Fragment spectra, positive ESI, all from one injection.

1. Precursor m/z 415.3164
[84.0450 <28> 97.1016 <24> 102.0554 <45> [C4H8NO2+] 107.0861 <21> 116.0709 <509> [C5H10NO2+] 125.0962 <28> 244.1544 <1000> [C12H22NO4+] 355.2956 <73> [C20H39N2O3+] 397.2073 <25> 397.3060 <31> 415.3163 <376> [precursor]]
Result: C22H43N2O5+ fits the precursor and fragments; [M+H]+ of C22H42N2O5. Structure not assigned. Elutes at 7.4 min.

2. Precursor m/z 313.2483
[95.0858 <25> 96.0813 <39> 98.0969 <545> [C6H12N+] 112.0760 <103> [C6H10NO+] 124.0759 <276> [C7H10NO+] 133.1011 <24> 140.1070 <44> [C8H14NO+] 142.0863 <632> [C7H12NO2+] 142.1591 <69> [C9H20N+] 165.1025 <25> 166.0863 <357> [C9H12NO2+] 183.1170 <24> 184.0968 <1000> [C9H14NO3+] 184.1695 <32> 267.1371 <30> 281.2586 <61> 295.2380 <61> [C17H31N2O2+] 313.2484 <779> [precursor]]
Result: Formula C17H32N2O3 ([M+H]+), rings plus double bonds: 3. No structure assigned. Elutes at 7.7 min.

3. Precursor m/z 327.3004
[107.0859 <21> [C8H11+] 109.0652 <20> [C7H9O+] 109.1015 <228> [C8H13+] 119.0856 <22> [C9H11+] 126.1279 <104> [C8H16N+] 127.1119 <320> [C8H15O+] 138.1277 <50> [C9H16N+] 142.1591 <299> [C9H20N+] 144.1384 <25> [C8H18NO+] 156.1384 <50> [C9H18NO+] 161.0957 <22> [C11H13O+] 168.1383 <184> [C10H18NO+] 186.1490 <352> [C10H20NO2+] 201.1960 <23> [C11H25N2O+] 281.1538 <22> 309.2903 <44> [C19H37N2O+] 310.1718 <19> 327.3006 <1000> [precursor]]
Result: Likely formula C19H38N2O2 ([M+H]+, ion C19H39N2O2+). Likely class: Carboxylic acids and derivatives. Elutes at 7.7 min.

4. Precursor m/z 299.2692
[81.0706 <55> [C6H9+] 100.1125 <48> [C6H14N+] 110.0968 <54> [C7H12N+] 128.1072 <925> [C7H14NO+] 130.1591 <122> [C8H20N+] 142.1590 <79> [C9H20N+] 143.0856 <50> [C11H11+] 172.1696 <747> [C10H22NO+] 184.1696 <101> [C11H22NO+] 201.1965 <40> [C11H25N2O+] 202.1221 <45> 215.1430 <55> 225.1640 <44> 239.1071 <36> 253.1593 <52> 271.1698 <56> 281.1533 <72> 299.2693 <1000> [precursor]]
Result: Likely formula C17H34N2O2 ([M+H]+, ion C17H35N2O2+). Elutes at 7.9 min.

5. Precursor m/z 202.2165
[84.0450 <11> 85.1017 <11> 90.0555 <243> 142.0863 <11> 142.1591 <373> [C9H20N+] 159.1170 <11> 184.1118 <8> 184.2061 <64> [C12H26N+] 185.0962 <9> 202.2165 <1000> [precursor]]
Result: Likely formula C12H27NO ([M+H]+, ion C12H28NO+). Elutes at 8.0 min.

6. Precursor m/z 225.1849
[81.0705 <293> [C6H9+] 91.0547 <121> [C7H7+] 93.0704 <355> [C7H9+] 95.0860 <270> [C7H11+] 105.0704 <188> [C8H9+] 107.0859 <195> [C8H11+] 109.0651 <349> [C7H9O+] 109.1015 <315> [C8H13+] 111.0808 <257> [C7H11O+] 119.0858 <146> [C9H11+] 123.1171 <129> [C9H15+] 133.1013 <406> 137.0962 <148> [C9H13O+] 147.1169 <238> [C11H15+] 163.1482 <276> [C12H19+] 189.1638 <344> [C14H21+] 207.1745 <605> [C14H23O+] 225.1848 <1000> [precursor]]
Result: Composition C14H25O2+; not identified further. Elutes at 8.1 min.

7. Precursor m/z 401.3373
[84.0450 <31> 85.0654 <22> 102.0554 <86> [C4H8NO2+] 104.0710 <68> [C4H10NO2+] 116.0709 <96> [C5H10NO2+] 127.1119 <972> [C8H15O+] 170.1540 <82> [C10H20NO+] 172.1697 <26> 212.1645 <77> [C12H22NO2+] 230.1751 <1000> [C12H24NO3+] 273.2172 <35> 341.3161 <64> 383.3268 <45> [C22H43N2O3+] 401.3374 <751> [precursor]]
Result: Ion formula probably C22H45N2O4+. Elutes at 8.1 min.

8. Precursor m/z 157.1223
[79.0549 <26> [C6H7+] 85.1017 <139> [C6H13+] 93.0701 <19> [C7H9+] 95.0858 <53> [C7H11+] 97.0288 <35> 97.0652 <37> [C6H9O+] 111.0445 <31> 111.0808 <42> [C7H11O+] 113.0960 <38> [C7H13O+] 113.1082 <18> 114.0918 <60> 129.0701 <32> 139.0384 <24> 139.9258 <15> 141.0694 <19> 142.0776 <97> 157.1223 <1000> [precursor]]
Result: Composition C9H17O2+; not identified further. Elutes at 8.2 min.
Possible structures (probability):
ethenyl heptanoate, C=COC(=O)CCCCCC as [M+H]+ (0.05)
2-hydroxyethyl heptanoate, CCCCCCC(=O)OCCO as [M+H-H2O]+ (0.05)
something else (0.90)

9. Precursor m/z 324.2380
[147.1166 <26> 155.1065 <25> 157.1224 <1000> [C9H17O2+] 159.1175 <27> 161.1327 <32> 219.1382 <25> 229.1584 <31> 243.1379 <25> 243.1747 <30> 247.1314 <27> 247.1692 <75> 261.1494 <38> 261.1847 <66> 271.1694 <47> 289.1435 <62> 289.1795 <115> 307.1539 <99> 307.1903 <208>]
Result: Likely formula C15H30O6 ([M+NH4]+, ion C15H34NO6+). Elutes at 8.2 min.

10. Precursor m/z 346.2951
[87.0446 <310> [C4H7O2+] 89.0603 <117> 107.0708 <14> 142.1591 <600> [C9H20N+] 145.1224 <38> [C8H17O2+] 163.1329 <19> 184.1698 <17> 202.1805 <34> [C11H24NO2+] 329.1744 <29> 346.2954 <1000> [precursor]]
Result: Composition C19H40NO4+; not identified further. Likely class: Carboxylic acids and derivatives. Elutes at 8.3 min.

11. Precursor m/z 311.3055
[95.0860 <23> 112.1124 <29> 119.0854 <23> 121.1013 <22> 127.0755 <22> 140.1434 <1000> [C9H18N+] 163.1118 <35> 181.1227 <28> 182.0819 <23> 187.1116 <21> 191.1070 <25> 209.1171 <360> 237.1118 <271> 255.1219 <42> 265.1803 <114> 293.1763 <68> 311.3057 <398> [precursor]]
Result: Composition C19H39N2O+; not identified further. Another ion of the same compound would help confirm this. Elutes at 8.5 min.

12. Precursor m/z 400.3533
[170.1539 <563> [C10H20NO+] 184.1333 <22> 214.1801 <1000> [C12H24NO2+] 286.2213 <24> 339.3007 <207> [C20H39N2O2+] 382.3435 <32> 400.3544 <166> [precursor]]
Result: Likely formula C22H45N3O3 ([M+H]+, ion C22H46N3O3+). Elutes at 8.6 min.
Possible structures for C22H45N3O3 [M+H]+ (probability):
CCCCCCCC(=O)NCCN(CCO)CCNC(=O)CCCCCCC (0.21)
CCCCCCCC(=O)NCCNCCN(CCO)C(=O)CCCCCCC (in silico) (0.03)
something else (0.76)

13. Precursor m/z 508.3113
[83.0498 <91> [C5H7O+] 93.0704 <72> [C7H9+] 95.0861 <66> [C7H11+] 101.0602 <158> [C5H9O2+] 109.0650 <73> [C7H9O+] 111.0445 <382> [C6H7O2+] 119.0857 <68> [C9H11+] 121.1015 <86> [C9H13+] 129.0548 <217> [C6H9O3+] 133.1011 <62> [C10H13+] 137.0965 <66> [C9H13O+] 147.0654 <76> [C6H11O4+] 183.1018 <77> [C10H15O3+] 201.1121 <692> [C10H17O4+] 273.1696 <1000> [C14H25O5+] 401.2171 <494> 455.2458 <66> 473.2755 <278> [C24H41O9+]]
Result: Likely formula C24H42O10 ([M+NH4]+, ion C24H46NO10+). Elutes at 8.7 min.
Possible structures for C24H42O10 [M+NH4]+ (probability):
O=C(CCCCC(=O)OCCCCOC(=O)CCCCC(=O)OCCCCO)OCCCCO (0.40)
something else (0.60)

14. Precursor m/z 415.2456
[81.0705 <124> [C6H9+] 83.0862 <340> [C6H11+] 98.9846 <683> [H4O4P+] 101.0965 <329> [C6H13O+] 125.0001 <243> [C2H6O4P+] 127.1119 <82> 143.0105 <962> [C2H8O5P+] 197.0580 <158> [C6H14O5P+] 199.0731 <1000> [C6H16O5P+] 225.0898 <83> [C8H18O5P+] 243.0993 <975> [C8H20O6P+] 244.1914 <89> 297.1464 <491> [C12H26O6P+] 299.1614 <260> 315.1567 <124> 343.1886 <213> [C14H32O7P+] 397.2396 <160> 415.2504 <135> [precursor]]
Result: C18H39O8P, [M+H]+: CCCCOCCOP(=O)(OCCOCCCC)OCCOCCC(C)O or an isomer (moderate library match). Elutes at 9.1 min.

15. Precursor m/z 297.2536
[81.0705 <35> 95.0860 <34> 107.0860 <33> 119.0858 <44> [C9H11+] 121.1016 <28> 126.0915 <659> [C7H12NO+] 133.1017 <31> 145.1016 <31> 159.1172 <41> [C12H15+] 168.1019 <1000> [C9H14NO2+] 184.1703 <28> 195.1173 <32> 209.1330 <28> 237.1278 <53> 243.1379 <27> 251.1445 <48> 279.1379 <29> 297.2538 <118> [precursor]]
Result: Likely formula C17H32N2O2 ([M+H]+, ion C17H33N2O2+). Elutes at 9.2 min.

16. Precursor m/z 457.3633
[84.0451 <25> 102.0555 <41> [C4H8NO2+] 116.0709 <834> [C5H10NO2+] 214.1802 <1000> [C12H24NO2+] 238.1805 <32> 256.1905 <37> 397.3430 <58> [C23H45N2O3+] 457.3636 <505> [precursor]]
Result: Likely formula C25H48N2O5 ([M+H]+, ion C25H49N2O5+). Elutes at 9.3 min.

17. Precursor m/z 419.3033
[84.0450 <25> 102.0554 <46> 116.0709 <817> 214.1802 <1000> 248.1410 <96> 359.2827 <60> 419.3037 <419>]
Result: Not annotated. Elutes at 9.3 min.

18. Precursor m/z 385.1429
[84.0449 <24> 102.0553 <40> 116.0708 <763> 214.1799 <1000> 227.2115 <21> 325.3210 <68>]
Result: No confident match or formula. Elutes at 9.4 min.

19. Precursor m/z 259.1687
[93.0579 <119> 95.0860 <127> [C7H11+] 119.0859 <118> [C9H11+] 145.1013 <131> [C11H13+] 157.1015 <214> [C12H13+] 159.1169 <122> [C12H15+] 171.1168 <218> [C13H15+] 185.1326 <149> [C14H17+] 197.1333 <119> [C15H17+] 199.1120 <162> [C14H15O+] 199.1486 <168> [C15H19+] 201.1277 <140> [C14H17O+] 203.1072 <181> [C13H15O2+] 213.1280 <198> [C15H17O+] 213.1636 <255> [C16H21+] 241.1221 <220> 241.1589 <224> [C17H21O+] 259.1696 <1000> [precursor]]
Result: Composition C17H23O2+; not identified further. Elutes at 9.4 min.

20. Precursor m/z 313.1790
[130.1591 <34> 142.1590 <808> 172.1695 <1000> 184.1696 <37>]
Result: Unassigned. Elutes at 9.6 min.

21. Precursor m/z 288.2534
[81.0705 <275> [C6H9+] 83.0861 <172> [C6H11+] 88.0764 <390> [C4H10NO+] 95.0860 <300> [C7H11+] 106.0867 <1000> [C4H12NO2+] 109.1019 <168> [C8H13+] 116.0713 <159> [C5H10NO2+] 125.0961 <279> [C8H13O+] 200.1423 <286> 218.1543 <248> 227.1997 <210> 228.1463 <128> 240.2683 <309> 252.2687 <206> 270.1576 <208> 270.2791 <897> 271.1682 <222> 288.2552 <143> [precursor]]
Result: Composition C16H34NO3+; not identified further. Elutes at 9.7 min.
Possible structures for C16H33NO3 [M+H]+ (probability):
Lauryl diethanolamide, CCCCCCCCCCCC(=O)N(CCO)CCO (0.32)
N-[2-(2-hydroxyethoxy)ethyl]dodecanamide, CCCCCCCCCCCC(=O)NCCOCCO (0.06)
something else (0.62)

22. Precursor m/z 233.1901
[105.0704 <107> [C8H9+] 111.0444 <214> 119.0855 <159> [C9H11+] 121.0648 <133> [C8H9O+] 131.0858 <135> [C10H11+] 133.1015 <146> [C10H13+] 145.1013 <266> [C11H13+] 149.0969 <116> [C10H13O+] 159.0806 <116> 159.1168 <200> [C12H15+] 173.0961 <247> 173.1327 <278> [C13H17+] 177.1275 <187> [C12H17O+] 187.1121 <102> 187.1483 <414> [C14H19+] 191.1063 <134> 215.1431 <335> 233.1904 <1000> [precursor]]
Result: Composition C16H25O+; not identified further. Elutes at 9.9 min.

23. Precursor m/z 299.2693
[81.0705 <22> 86.0606 <32> 95.0860 <48> [C7H11+] 99.0922 <1000> [C5H11N2+] 100.0762 <560> [C5H10NO+] 109.1017 <29> 117.1025 <179> [C5H13N2O+] 119.0857 <21> 239.1439 <24> 240.2322 <544> [C15H30NO+] 254.2478 <76> [C16H32NO+] 271.2744 <177> [C16H35N2O+] 281.1540 <24> 281.2594 <37> 299.2694 <76> [precursor]]
Result: Likely formula C17H34N2O2 ([M+H]+, ion C17H35N2O2+). Elutes at 9.9 min.
Possible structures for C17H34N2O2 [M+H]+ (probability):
CCCCCCCCCCCC(=O)NCCCN(C)C=O (in silico) (0.08)
CCCCCCCCCCCC(=O)NCCCCNC=O (in silico) (0.03)
something else (0.89)

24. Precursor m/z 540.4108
[76.0764 <50> 79.0548 <48> [C6H7+] 81.0705 <154> [C6H9+] 93.0704 <67> [C7H9+] 95.0861 <48> [C7H11+] 97.0652 <107> [C6H9O+] 99.0809 <282> [C6H11O+] 101.0965 <96> [C6H13O+] 105.0707 <56> [C8H9+] 107.0863 <53> [C8H11+] 109.1017 <52> [C8H13+] 115.0757 <350> [C6H11O2+] 117.0912 <121> [C6H13O2+] 119.0861 <54> [C9H11+] 157.1225 <1000> [C9H17O2+] 175.1333 <80> [C9H19O3+] 215.1647 <71> [C12H23O3+] 385.2733 <135>]
Result: Likely formula C27H54O9 ([M+NH4]+, ion C27H58NO9+). Likely class: Organooxygen compounds. Elutes at 10.0 min.
Possible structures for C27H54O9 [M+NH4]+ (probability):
C=CCOCC(C)OCC(C)OCC(C)OCC(C)OCC(C)OCC(C)OCC(C)OCC(C)O (in silico) (0.20)
something else (0.80)

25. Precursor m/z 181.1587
[79.0550 <38> [C6H7+] 81.0704 <55> [C6H9+] 83.0497 <133> [C5H7O+] 83.0861 <28> [C6H11+] 93.0704 <65> [C7H9+] 95.0862 <43> [C7H11+] 97.0653 <231> [C6H9O+] 107.0859 <83> [C8H11+] 111.0808 <117> [C7H11O+] 111.9687 <69> 116.9724 <40> 121.1015 <74> [C9H13+] 123.0806 <37> [C8H11O+] 125.0962 <82> [C8H13O+] 129.9790 <29> 135.0803 <27> 163.1481 <22> [C12H19+] 181.1586 <1000> [precursor]]
Result: Composition C12H21O+; not identified further. Elutes at 10.1 min.

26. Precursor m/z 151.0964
[81.0706 <40> 87.0048 <75> 89.0603 <1000> [C4H9O2+] 91.0548 <26> 93.0705 <135> 95.0498 <30> 95.0860 <26> 105.0703 <36> 107.0706 <28> 109.0764 <54> 109.1013 <34> 113.9638 <83> 133.0863 <30> 133.1019 <21> 134.0713 <28> 151.0980 <73> [precursor]]
Result: Composition C6H15O4+; not identified further. Possibly formed in the source. Elutes at 10.6 min.

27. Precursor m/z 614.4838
[81.0706 <59> [C6H9+] 89.0603 <197> [C4H9O2+] 95.0862 <71> [C7H11+] 97.1017 <47> [C7H13+] 101.0965 <124> [C6H13O+] 109.1016 <78> [C8H13+] 115.1120 <477> [C7H15O+] 117.0913 <515> [C6H13O2+] 131.0859 <44> [C10H11+] 133.0862 <120> [C6H13O3+] 173.1538 <1000> [C10H21O2+] 175.1331 <71> [C9H19O3+] 189.1302 <44> 231.1962 <58> [C13H27O3+] 259.1692 <43> [C17H23O2+] 332.0779 <44> 523.3000 <43> 597.4525 <62>]
Result: Likely formula C31H64O10 ([M+NH4]+, ion C31H68NO10+). Elutes at 10.7 min.
Possible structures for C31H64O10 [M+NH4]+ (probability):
CCCCOCC(C)OCC(C)OCC(C)OCC(C)OCC(C)OCC(C)OCC(C)OCC(C)OCC(C)O (0.43)
CCCCOC(C)COC(C)COC(C)COC(C)COC(C)COC(C)COC(C)COC(C)COC(C)CO (0.14)
something else (0.43)

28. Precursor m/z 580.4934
[81.0705 <71> [C6H9+] 83.0862 <42> [C6H11+] 90.0555 <1000> [C3H8NO2+] 93.0704 <31> 95.0861 <83> [C7H11+] 97.1016 <46> [C7H13+] 107.0860 <26> 109.1017 <39> 121.1015 <87> [C9H13+] 135.1169 <67> [C10H15+] 149.1324 <37> 233.2258 <42> 251.2380 <26> 280.2634 <45> 308.2592 <37> 326.2689 <31> 340.2848 <424> [C20H38NO3+] 358.2947 <101>]
Result: Likely formula C35H65NO5 ([M+H]+, ion C35H66NO5+). Elutes at 11.1 min.
Possible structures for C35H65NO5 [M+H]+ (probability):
COC(=O)CNC(=O)CC(CCCCCCCCCCCC(C)C)OC(=O)CCC=CCCCCCCCC(C)C (0.46)
something else (0.54)

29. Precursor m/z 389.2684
[81.0707 <20> 95.0861 <43> [C7H11+] 111.1169 <22> 119.0856 <22> 121.1017 <32> 149.0235 <1000> [C8H5O3+] 167.0341 <130> [C8H7O4+] 249.0682 <75> 319.1467 <58>]
Result: Composition C24H37O4+; not identified further. Elutes at 11.1 min.
Possible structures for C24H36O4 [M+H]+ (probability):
2-O-(2-cyclohexylethyl) 1-O-octyl benzene-1,2-dicarboxylate, CCCCCCCCOC(=O)c1ccccc1C(=O)OCCC1CCCCC1 (0.12)
2-O-(2-ethylcyclohexyl) 1-O-octyl benzene-1,2-dicarboxylate, CCCCCCCCOC(=O)c1ccccc1C(=O)OC1CCCCC1CC (0.06)
CCCCC(CC)COC(=O)c1ccccc1C(=O)OCCC1CCCCC1 (0.06)
something else (0.76)

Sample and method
Source given for the study: environmental samples
Mass spectrometer: Q Exactive
Preparation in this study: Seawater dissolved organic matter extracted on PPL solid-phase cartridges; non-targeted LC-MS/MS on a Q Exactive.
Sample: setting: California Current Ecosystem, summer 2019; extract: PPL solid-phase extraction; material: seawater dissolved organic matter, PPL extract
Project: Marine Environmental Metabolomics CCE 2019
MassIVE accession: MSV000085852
